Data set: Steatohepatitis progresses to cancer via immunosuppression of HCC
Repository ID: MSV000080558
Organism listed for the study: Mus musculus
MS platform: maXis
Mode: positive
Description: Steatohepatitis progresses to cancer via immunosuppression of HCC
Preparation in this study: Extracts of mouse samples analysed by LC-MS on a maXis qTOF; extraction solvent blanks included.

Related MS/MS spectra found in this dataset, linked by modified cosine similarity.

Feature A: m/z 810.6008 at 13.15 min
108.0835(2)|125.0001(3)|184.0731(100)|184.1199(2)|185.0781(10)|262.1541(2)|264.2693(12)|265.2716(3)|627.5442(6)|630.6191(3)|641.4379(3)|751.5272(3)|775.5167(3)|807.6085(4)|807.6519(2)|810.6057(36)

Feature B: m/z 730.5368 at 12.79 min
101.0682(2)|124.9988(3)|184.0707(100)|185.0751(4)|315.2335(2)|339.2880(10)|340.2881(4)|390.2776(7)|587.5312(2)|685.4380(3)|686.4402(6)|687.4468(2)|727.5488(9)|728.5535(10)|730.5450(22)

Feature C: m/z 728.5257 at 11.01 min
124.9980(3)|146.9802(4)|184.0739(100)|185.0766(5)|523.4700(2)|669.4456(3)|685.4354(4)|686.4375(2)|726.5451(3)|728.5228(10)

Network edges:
B - C: 2.0111 (+H2)
A - C: 82.0751 (+C6H10)

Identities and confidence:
C: Ion C40H75NO8P+, likely [M+H]+ of C40H74NO8P; structure open. Likely class: Glycerophospholipids.
B: phosphatidylcholine; PC 32:2; C40H76NO8P; [M+H]+.
A: Lipid PC 38:4 (C46H84NO8P, [M+H]+); chains and positions are not fixed.
